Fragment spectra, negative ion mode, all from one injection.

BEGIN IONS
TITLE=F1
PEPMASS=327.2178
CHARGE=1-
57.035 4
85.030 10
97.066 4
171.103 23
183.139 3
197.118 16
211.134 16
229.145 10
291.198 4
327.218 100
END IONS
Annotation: [M-H]- of C18H32O5. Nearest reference: FA 18:2;O3; the fit is partial. Only the carbons, unsaturation and extra oxygens of the chain are known. Collision energy 27.5.
Annotated peaks: 327.218 = precursor; 291.198 = C18H27O3- (2 H2O lost); 229.145 = C12H21O4- (C6H10O lost); 211.134 = C12H19O3-; 197.118 = C11H17O3-; 183.139 = C11H19O2-; 171.103 = C9H15O3-; 97.066 = C6H9O-; 85.030 = C4H5O2-; 57.035 = C3H5O-

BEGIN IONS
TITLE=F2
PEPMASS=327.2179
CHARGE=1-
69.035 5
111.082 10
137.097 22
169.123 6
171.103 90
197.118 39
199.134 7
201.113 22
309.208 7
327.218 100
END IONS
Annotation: Tentative: FA 18:2;O3 (C18H32O5, [M-H]-). Collision energy 27.5.
Annotated peaks: 327.218 = precursor; 309.208 = C18H29O4- (H2O lost); 201.113 = C10H17O4-; 171.103 = C9H15O3-; 137.097 = C9H13O-; 69.035 = C4H5O-

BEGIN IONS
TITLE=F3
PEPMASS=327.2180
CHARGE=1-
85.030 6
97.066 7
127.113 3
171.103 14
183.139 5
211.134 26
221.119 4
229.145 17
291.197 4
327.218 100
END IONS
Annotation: Lipid FA 18:2;O3 (C18H32O5, [M-H]-), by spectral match. The places of the oxygens and of any double bond are not determined. Collision energy 27.5.
Annotated peaks: 327.218 = precursor; 291.197 = C18H27O3- (2 H2O lost); 229.145 = C12H21O4- (C6H10O lost); 211.134 = C12H19O3-; 183.139 = C11H19O2-; 171.103 = C9H15O3-; 127.113 = C8H15O-; 97.066 = C6H9O-; 85.030 = C4H5O2-

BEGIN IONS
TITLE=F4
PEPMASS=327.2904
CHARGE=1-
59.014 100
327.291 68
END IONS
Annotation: C20H39O3-; most likely C20H40O3 as [M-H]-. No structure assigned. Estimated probability 0.91. Collision energy 27.5.
Structure candidates for C20H40O3 [M-H]-, most likely first: 3-hydroxyeicosanoate, CCCCCCCCCCCCCCCCCC(O)CC(=O)O (20%); not listed (80%)
Annotated peaks: 327.291 = precursor; 59.014 = C2H3O2-

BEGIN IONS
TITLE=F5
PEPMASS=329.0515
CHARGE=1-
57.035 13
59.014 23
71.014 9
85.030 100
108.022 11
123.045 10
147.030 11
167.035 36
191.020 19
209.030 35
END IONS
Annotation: C13H13O10-; most likely C13H14O10 as [M-H]-. No structure assigned. Likely class: Organooxygen compounds. Estimated probability 0.98. Collision energy 27.5.
Structure candidates for C13H14O10 [M-H]-, most likely first: O=C(OC(C(=O)O)C(O)C(O)C(O)C(=O)O)c1ccc(O)cc1 (in silico) (19%); not listed (81%)
Annotated peaks: 209.030 = C6H9O8-; 191.020 = C6H7O7-; 167.035 = C8H7O4-; 147.030 = C5H7O5-; 123.045 = C7H7O2-; 108.022 = C6H4O2-•; 85.030 = C4H5O2-; 71.014 = C3H3O2-; 59.014 = C2H3O2-; 57.035 = C3H5O-

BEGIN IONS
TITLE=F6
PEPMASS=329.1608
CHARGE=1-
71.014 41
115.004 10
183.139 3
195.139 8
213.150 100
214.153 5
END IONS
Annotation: C16H25O7-; most likely C16H26O7 as [M-H]-. No structure assigned. Estimated probability 0.99. Collision energy 27.5.
Annotated peaks: 213.150 = C12H21O3-; 195.139 = C12H19O2-; 115.004 = C4H3O4-; 71.014 = C3H3O2-

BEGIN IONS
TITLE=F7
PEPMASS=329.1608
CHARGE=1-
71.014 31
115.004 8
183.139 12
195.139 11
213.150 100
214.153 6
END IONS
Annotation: C16H25O7-; most likely C16H26O7 as [M-H]-. No structure assigned. Estimated probability 0.99. Collision energy 27.5.
Annotated peaks: 213.150 = C12H21O3-; 195.139 = C12H19O2-; 183.139 = C11H19O2-; 115.004 = C4H3O4-; 71.014 = C3H3O2-

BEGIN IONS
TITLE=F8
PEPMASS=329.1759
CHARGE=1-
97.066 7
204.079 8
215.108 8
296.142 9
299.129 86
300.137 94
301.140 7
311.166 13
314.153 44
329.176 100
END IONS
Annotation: C20H25O4-; most likely C20H26O4 as [M-H]-. No structure assigned. Estimated probability 1.00. Collision energy 27.5.
Annotated peaks: 329.176 = precursor; 314.153 = C19H22O4-•; 311.166 = C20H23O3- (H2O lost); 300.137 = C18H20O4-•; 299.129 = C18H19O4- (C2H6 lost); 215.108 = C14H15O2-; 97.066 = C6H9O-

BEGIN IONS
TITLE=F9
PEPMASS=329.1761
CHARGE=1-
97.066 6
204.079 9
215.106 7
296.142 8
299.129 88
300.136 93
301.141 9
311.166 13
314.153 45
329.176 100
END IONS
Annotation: C20H25O4-; most likely C20H26O4 as [M-H]-. No structure assigned. Estimated probability 1.00. Collision energy 27.5.
Annotated peaks: 329.176 = precursor; 314.153 = C19H22O4-•; 311.166 = C20H23O3- (H2O lost); 300.136 = C18H20O4-•; 299.129 = C18H19O4- (C2H6 lost); 97.066 = C6H9O-

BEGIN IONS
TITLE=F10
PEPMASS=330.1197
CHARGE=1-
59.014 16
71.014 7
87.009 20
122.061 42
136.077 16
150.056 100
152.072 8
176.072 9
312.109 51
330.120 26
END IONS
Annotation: C14H20NO8-; most likely C14H21NO8 as [M-H]-. No structure assigned. Estimated probability 0.98. Collision energy 27.5.
Structure candidates for C14H21NO8 [M-H]-, most likely first: Pyridoxine + O-Hex, Cc1ncc(COC2OC(CO)C(O)C(O)C2O)c(CO)c1O (26%); Cc1ncc(COC2(CO)OC(CO)C(O)C2O)c(CO)c1O (12%); Cc1ncc(COCC2OC(O)C(O)C(O)C2O)c(CO)c1O (7%); not listed (55%)
Annotated peaks: 330.120 = precursor; 312.109 = C14H18NO7- (H2O lost); 176.072 = C10H10NO2-; 152.072 = C8H10NO2-; 150.056 = C8H8NO2-; 136.077 = C8H10NO-; 122.061 = C7H8NO-; 87.009 = C3H3O3-; 71.014 = C3H3O2-; 59.014 = C2H3O2-

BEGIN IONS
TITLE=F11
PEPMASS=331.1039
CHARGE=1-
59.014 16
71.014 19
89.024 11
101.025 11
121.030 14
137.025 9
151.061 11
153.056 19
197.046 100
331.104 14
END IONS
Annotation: Ion formula C14H19O9-; adduct and structure open. Likely class: Benzene and substituted derivatives. Estimated probability 1.00. Collision energy 27.5.
Annotated peaks: 331.104 = precursor; 197.046 = C9H9O5-; 153.056 = C8H9O3-; 151.061 = C5H11O5-; 137.025 = C7H5O3-; 121.030 = C7H5O2-; 101.025 = C4H5O3-; 89.024 = C3H5O3-; 71.014 = C3H3O2-; 59.014 = C2H3O2-

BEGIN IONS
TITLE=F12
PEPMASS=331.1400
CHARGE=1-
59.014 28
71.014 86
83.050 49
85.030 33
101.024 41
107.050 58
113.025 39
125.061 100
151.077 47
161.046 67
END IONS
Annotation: C15H23O8-; most likely C15H24O8 as [M-H]-. No structure assigned. Estimated probability 0.99. Collision energy 27.5.
Structure candidates for C15H24O8 [M-H]-, most likely first: CC1(O)CCC2C=COC(OC3OC(CO)C(O)C(O)C3O)C21 (15%); CC1=COC(OC2OC(CO)C(O)C(O)C2O)C2C(O)CCC12 (3%); not listed (82%)
Annotated peaks: 161.046 = C6H9O5-; 151.077 = C9H11O2-; 125.061 = C7H9O2-; 113.025 = C5H5O3-; 107.050 = C7H7O-; 101.024 = C4H5O3-; 85.030 = C4H5O2-; 83.050 = C5H7O-; 71.014 = C3H3O2-; 59.014 = C2H3O2-

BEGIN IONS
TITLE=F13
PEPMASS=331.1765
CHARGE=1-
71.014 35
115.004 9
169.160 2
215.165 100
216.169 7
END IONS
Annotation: C16H27O7-; most likely C16H28O7 as [M-H]-. No structure assigned. Estimated probability 0.81. Collision energy 27.5.
Structure candidates for C16H28O7 [M-H]-, most likely first: 2-(1-carboxyundecoxy)butanedioic acid, CCCCCCCCCCC(OC(CC(=O)O)C(=O)O)C(=O)O (14%); CCCCCCCCCCC(O)C(=O)OC(CC(=O)O)C(=O)O (in silico) (10%); not listed (76%)
Annotated peaks: 215.165 = C12H23O3-; 115.004 = C4H3O4-; 71.014 = C3H3O2-

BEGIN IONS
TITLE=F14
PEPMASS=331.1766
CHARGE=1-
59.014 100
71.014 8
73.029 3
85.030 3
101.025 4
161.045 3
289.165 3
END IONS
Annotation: C16H27O7-; most likely C16H28O7 as [M-H]-. No structure assigned. Estimated probability 0.97. Collision energy 27.5.
Annotated peaks: 71.014 = C3H3O2-; 59.014 = C2H3O2-

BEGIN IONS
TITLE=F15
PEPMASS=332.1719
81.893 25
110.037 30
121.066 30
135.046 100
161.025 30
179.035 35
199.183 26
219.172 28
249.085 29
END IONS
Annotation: Unassigned. Collision energy 27.5.

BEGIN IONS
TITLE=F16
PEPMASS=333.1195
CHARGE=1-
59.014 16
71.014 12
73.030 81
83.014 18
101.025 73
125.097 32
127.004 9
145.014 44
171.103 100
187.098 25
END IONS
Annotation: Best ion formula, uncertain: C14H21O9-. Estimated probability 0.75. Collision energy 27.5.
Annotated peaks: 187.098 = C9H15O4-; 171.103 = C9H15O3-; 145.014 = C5H5O5-; 127.004 = C5H3O4-; 125.097 = C8H13O-; 101.025 = C4H5O3-; 83.014 = C4H3O2-; 73.030 = C3H5O2-; 71.014 = C3H3O2-; 59.014 = C2H3O2-

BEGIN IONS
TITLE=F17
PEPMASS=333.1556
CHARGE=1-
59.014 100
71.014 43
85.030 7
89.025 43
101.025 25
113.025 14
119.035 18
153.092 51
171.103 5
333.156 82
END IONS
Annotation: C15H25O8-; most likely C15H26O8 as [M-H]-. No structure assigned. Estimated probability 0.97. Collision energy 27.5.
Annotated peaks: 333.156 = precursor; 171.103 = C9H15O3-; 153.092 = C9H13O2-; 119.035 = C4H7O4-; 113.025 = C5H5O3-; 101.025 = C4H5O3-; 89.025 = C3H5O3-; 85.030 = C4H5O2-; 71.014 = C3H3O2-; 59.014 = C2H3O2-

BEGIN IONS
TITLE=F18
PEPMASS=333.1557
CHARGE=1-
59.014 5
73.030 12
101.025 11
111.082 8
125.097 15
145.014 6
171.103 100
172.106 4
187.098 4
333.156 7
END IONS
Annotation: C15H25O8-; most likely C15H26O8 as [M-H]-. No structure assigned. Estimated probability 0.97. Collision energy 27.5.
Annotated peaks: 333.156 = precursor; 187.098 = C9H15O4-; 171.103 = C9H15O3-; 145.014 = C5H5O5-; 125.097 = C8H13O-; 111.082 = C7H11O-; 101.025 = C4H5O3-; 73.030 = C3H5O2-; 59.014 = C2H3O2-

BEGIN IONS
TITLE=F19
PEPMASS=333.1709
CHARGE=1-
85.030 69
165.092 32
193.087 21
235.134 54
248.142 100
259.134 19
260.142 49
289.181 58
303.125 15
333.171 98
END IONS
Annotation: Ion formula C19H25O5-; adduct and structure open. Estimated probability 1.00. Collision energy 27.5.
Annotated peaks: 333.171 = precursor; 303.125 = C17H19O5- (C2H6 lost); 289.181 = C18H25O3- (CO2 lost); 260.142 = C16H20O3-•; 259.134 = C16H19O3- (C3H6O2 lost); 248.142 = C15H20O3-•; 235.134 = C14H19O3- (C5H6O2 lost); 193.087 = C11H13O3-; 165.092 = C10H13O2-; 85.030 = C4H5O2-

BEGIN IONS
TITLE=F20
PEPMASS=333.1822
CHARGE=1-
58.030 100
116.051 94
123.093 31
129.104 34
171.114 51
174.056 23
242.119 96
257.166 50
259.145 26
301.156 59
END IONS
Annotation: Ion formula C18H25N2O4-; adduct and structure open. Likely class: Carboxylic acids and derivatives. Estimated probability 1.00. Collision energy 27.5.
Annotated peaks: 301.156 = C17H21N2O3- (CH4O lost); 259.145 = C15H19N2O2- (C3H6O2 lost); 257.166 = C16H21N2O- (C2H4O3 lost); 242.119 = C15H16NO2- (C3H9NO2 lost); 174.056 = C10H8NO2-; 171.114 = C8H15N2O2-; 129.104 = C6H13N2O-; 123.093 = C7H11N2-; 116.051 = C8H6N-; 58.030 = C2H4NO-

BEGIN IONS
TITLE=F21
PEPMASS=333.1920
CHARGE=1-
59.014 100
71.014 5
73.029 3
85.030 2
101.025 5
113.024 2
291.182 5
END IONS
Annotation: C16H29O7-; most likely C16H30O7 as [M-H]-. No structure assigned. Likely class: Fatty Acyls. Estimated probability 0.95. Collision energy 27.5.
Annotated peaks: 291.182 = C14H27O6- (C2H2O lost); 101.025 = C4H5O3-; 71.014 = C3H3O2-; 59.014 = C2H3O2-

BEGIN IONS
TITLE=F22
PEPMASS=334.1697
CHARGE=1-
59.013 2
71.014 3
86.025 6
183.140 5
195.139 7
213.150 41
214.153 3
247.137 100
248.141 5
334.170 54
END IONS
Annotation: C15H28NO5S-; most likely C15H29NO5S as [M-H]-. No structure assigned. Likely class: Carboxylic acids and derivatives. Estimated probability 0.95. Collision energy 27.5.
Annotated peaks: 334.170 = precursor; 247.137 = C12H23O3S- (C3H5NO2 lost); 213.150 = C12H21O3-; 195.139 = C12H19O2-; 183.140 = C11H19O2-; 86.025 = C3H4NO2-

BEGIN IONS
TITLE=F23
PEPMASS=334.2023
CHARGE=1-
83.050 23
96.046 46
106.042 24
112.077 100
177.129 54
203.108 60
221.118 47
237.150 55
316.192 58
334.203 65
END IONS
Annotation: C19H28NO4-; most likely C19H29NO4 as [M-H]-. No structure assigned. Estimated probability 0.99. Collision energy 27.5.
Annotated peaks: 334.203 = precursor; 316.192 = C19H26NO3- (H2O lost); 237.150 = C14H21O3- (C5H7NO lost); 221.118 = C13H17O3-; 203.108 = C13H15O2-; 177.129 = C12H17O-; 112.077 = C6H10NO-; 106.042 = C7H6O-•; 96.046 = C5H6NO-; 83.050 = C5H7O-

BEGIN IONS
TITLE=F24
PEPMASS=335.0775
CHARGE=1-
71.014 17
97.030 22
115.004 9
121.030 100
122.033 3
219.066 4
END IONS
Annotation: C16H15O8-; most likely C16H16O8 as [M-H]-. No structure assigned. Estimated probability 0.94. Collision energy 27.5.
Annotated peaks: 121.030 = C7H5O2-; 115.004 = C4H3O4-; 97.030 = C5H5O2-; 71.014 = C3H3O2-

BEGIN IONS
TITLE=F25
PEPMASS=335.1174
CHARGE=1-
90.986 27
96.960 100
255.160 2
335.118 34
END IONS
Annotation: C14H23O7S-; most likely C14H24O7S as [M-H]-. No structure assigned. Estimated probability 0.95. Collision energy 27.5.
Annotated peaks: 335.118 = precursor; 96.960 = HO4S-; 90.986 = C2H3O2S-

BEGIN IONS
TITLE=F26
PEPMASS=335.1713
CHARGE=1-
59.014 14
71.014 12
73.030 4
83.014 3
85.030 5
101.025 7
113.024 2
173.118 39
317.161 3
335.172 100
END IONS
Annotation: C15H27O8-; most likely C15H28O8 as [M-H]-. No structure assigned. Estimated probability 0.99. Collision energy 27.5.
Structure candidates for C15H28O8 [M-H]-, most likely first: O=C(O)CCCCCCCCOC1OC(CO)C(O)C(O)C1O (in silico) (16%); not listed (84%)
Annotated peaks: 335.172 = precursor; 317.161 = C15H25O7- (H2O lost); 173.118 = C9H17O3-; 113.024 = C5H5O3-; 101.025 = C4H5O3-; 85.030 = C4H5O2-; 83.014 = C4H3O2-; 73.030 = C3H5O2-; 71.014 = C3H3O2-; 59.014 = C2H3O2-

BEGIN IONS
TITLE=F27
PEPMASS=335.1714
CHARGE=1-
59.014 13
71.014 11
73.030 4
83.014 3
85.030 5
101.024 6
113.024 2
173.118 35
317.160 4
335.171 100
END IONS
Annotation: C15H27O8-; most likely C15H28O8 as [M-H]-. No structure assigned. Estimated probability 0.99. Collision energy 27.5.
Structure candidates for C15H28O8 [M-H]-, most likely first: O=C(O)CCCCCCCCOC1OC(CO)C(O)C(O)C1O (in silico) (16%); not listed (84%)
Annotated peaks: 335.171 = precursor; 173.118 = C9H17O3-; 113.024 = C5H5O3-; 101.024 = C4H5O3-; 85.030 = C4H5O2-; 83.014 = C4H3O2-; 73.030 = C3H5O2-; 71.014 = C3H3O2-; 59.014 = C2H3O2-

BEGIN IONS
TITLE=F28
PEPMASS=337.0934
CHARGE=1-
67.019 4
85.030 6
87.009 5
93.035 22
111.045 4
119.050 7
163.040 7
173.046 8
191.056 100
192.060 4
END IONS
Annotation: Formula C16H18O8, ion [M-H]-. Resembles 1,3,4-trihydroxy-5-[(E)-3-(4-hydroxyphenyl)prop-2-enoyl]oxycyclohexane-1-carboxylic acid (O=C(C=Cc1ccc(O)cc1)OC1CC(O)(C(=O)O)CC(O)C1O) but not peak for peak; possibly an isomer. Collision energy 27.5.
Annotated peaks: 191.056 = C7H11O6-; 173.046 = C7H9O5-; 163.040 = C9H7O3-; 111.045 = C6H7O2-; 93.035 = C6H5O-

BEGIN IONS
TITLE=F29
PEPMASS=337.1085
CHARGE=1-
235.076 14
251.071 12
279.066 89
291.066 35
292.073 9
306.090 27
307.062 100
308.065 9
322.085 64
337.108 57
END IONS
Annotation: C20H17O5-; most likely C20H18O5 as [M-H]-. No structure assigned. Estimated probability 0.99. Collision energy 27.5.
Annotated peaks: 337.108 = precursor; 322.085 = C19H14O5-•; 307.062 = C18H11O5- (C2H6 lost); 306.090 = C19H14O4-•; 291.066 = C18H11O4- (C2H6O lost); 279.066 = C17H11O4- (C3H6O lost); 251.071 = C16H11O3- (C4H6O2 lost); 235.076 = C16H11O2-

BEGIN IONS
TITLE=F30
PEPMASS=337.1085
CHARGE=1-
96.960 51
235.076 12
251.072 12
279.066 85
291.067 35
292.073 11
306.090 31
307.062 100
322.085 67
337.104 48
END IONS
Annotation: C20H17O5-; most likely C20H18O5 as [M-H]-. No structure assigned. Estimated probability 0.99. Collision energy 27.5.
Annotated peaks: 322.085 = C19H14O5-•; 307.062 = C18H11O5- (C2H6 lost); 306.090 = C19H14O4-•; 291.067 = C18H11O4- (C2H6O lost); 279.066 = C17H11O4- (C3H6O lost); 251.072 = C16H11O3- (C4H6O2 lost); 235.076 = C16H11O2-

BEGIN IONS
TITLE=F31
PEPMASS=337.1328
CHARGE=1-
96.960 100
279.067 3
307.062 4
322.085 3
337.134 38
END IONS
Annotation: C14H25O7S-; most likely C14H26O7S as [M-H]-. No structure assigned. Estimated probability 0.99. Collision energy 27.5.
Annotated peaks: 337.134 = precursor; 96.960 = HO4S-

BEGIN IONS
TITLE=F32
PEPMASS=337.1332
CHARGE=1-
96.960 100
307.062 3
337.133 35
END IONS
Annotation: C14H25O7S-; most likely C14H26O7S as [M-H]-. No structure assigned. Estimated probability 0.99. Collision energy 27.5.
Annotated peaks: 337.133 = precursor; 96.960 = HO4S-

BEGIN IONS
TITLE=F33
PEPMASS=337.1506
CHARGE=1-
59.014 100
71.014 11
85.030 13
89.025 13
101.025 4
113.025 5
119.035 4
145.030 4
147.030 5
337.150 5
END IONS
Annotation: C14H25O9-; most likely C14H26O9 as [M-H]-. No structure assigned. Estimated probability 0.94. Collision energy 27.5.
Annotated peaks: 337.150 = precursor; 147.030 = C5H7O5-; 145.030 = C9H5O2-; 113.025 = C5H5O3-; 101.025 = C4H5O3-; 89.025 = C3H5O3-; 85.030 = C4H5O2-; 71.014 = C3H3O2-; 59.014 = C2H3O2-

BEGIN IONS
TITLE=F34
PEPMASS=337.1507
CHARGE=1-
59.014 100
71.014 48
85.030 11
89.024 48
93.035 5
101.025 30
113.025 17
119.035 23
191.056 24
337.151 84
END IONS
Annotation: Ion formula C14H25O9-; adduct and structure open. Estimated probability 1.00. Collision energy 27.5.
Annotated peaks: 337.151 = precursor; 191.056 = C7H11O6-; 119.035 = C4H7O4-; 113.025 = C5H5O3-; 101.025 = C4H5O3-; 93.035 = C6H5O-; 89.024 = C3H5O3-; 85.030 = C4H5O2-; 71.014 = C3H3O2-; 59.014 = C2H3O2-

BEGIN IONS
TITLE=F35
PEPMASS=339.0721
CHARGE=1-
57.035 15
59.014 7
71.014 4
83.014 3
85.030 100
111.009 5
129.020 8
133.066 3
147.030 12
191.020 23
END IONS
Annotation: C15H15O9-; most likely C15H16O9 as [M-H]-. No structure assigned. Estimated probability 0.88. Collision energy 27.5.
Structure candidates for C15H16O9 [M-H]-, most likely first: O=C(C=Cc1ccccc1)OC(C(=O)O)C(O)C(O)C(O)C(=O)O (in silico) (13%); not listed (87%)
Annotated peaks: 191.020 = C6H7O7-; 147.030 = C5H7O5-; 129.020 = C5H5O4-; 111.009 = C5H3O3-; 85.030 = C4H5O2-; 59.014 = C2H3O2-; 57.035 = C3H5O-

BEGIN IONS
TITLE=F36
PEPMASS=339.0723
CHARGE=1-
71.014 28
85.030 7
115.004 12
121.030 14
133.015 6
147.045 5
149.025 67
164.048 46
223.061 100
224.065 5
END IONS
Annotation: [M-H]-, C15H16O9, COc1cc(C=CC(=O)OC(CC(=O)O)C(=O)O)cc(OC)c1O, Sinapoyl malate [level 2]. Collision energy 27.5.
Annotated peaks: 223.061 = C11H11O5- (*OC(=O)C=Cc1cc(OC)c(O)c(OC)c1); 164.048 = C9H8O3-•; 149.025 = C8H5O3-; 147.045 = C9H7O2-; 133.015 = C4H5O5- (*OC(CC(=O)O)C(=O)O); 121.030 = C7H5O2-; 115.004 = C4H3O4- (*C(CC(=O)O)C(=O)O); 71.014 = C3H3O2-

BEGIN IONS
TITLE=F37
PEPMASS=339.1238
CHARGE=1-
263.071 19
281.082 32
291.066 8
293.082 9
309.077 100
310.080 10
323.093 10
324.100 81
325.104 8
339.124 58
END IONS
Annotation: C20H19O5-; most likely C20H20O5 as [M-H]-. No structure assigned. Estimated probability 0.99. Collision energy 27.5.
Annotated peaks: 339.124 = precursor; 324.100 = C19H16O5-•; 323.093 = C19H15O5- (CH4 lost); 309.077 = C18H13O5- (C2H6 lost); 293.082 = C18H13O4- (C2H6O lost); 291.066 = C18H11O4- (C2H8O lost); 281.082 = C17H13O4- (C3H6O lost); 263.071 = C17H11O3- (C3H8O2 lost)

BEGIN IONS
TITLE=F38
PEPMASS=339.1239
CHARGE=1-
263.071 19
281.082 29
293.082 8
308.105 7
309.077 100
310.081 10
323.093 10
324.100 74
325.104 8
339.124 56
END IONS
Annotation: C20H19O5-; most likely C20H20O5 as [M-H]-. No structure assigned. Estimated probability 0.99. Collision energy 27.5.
Annotated peaks: 339.124 = precursor; 324.100 = C19H16O5-•; 323.093 = C19H15O5- (CH4 lost); 309.077 = C18H13O5- (C2H6 lost); 293.082 = C18H13O4- (C2H6O lost); 281.082 = C17H13O4- (C3H6O lost); 263.071 = C17H11O3- (C3H8O2 lost)

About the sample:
Organism listed for the study: Leonurus japonicus
MS platform: Q Exactive
Dataset: Reference metabolome of Leonurus japonicus, several tissues, redundant spectra removed
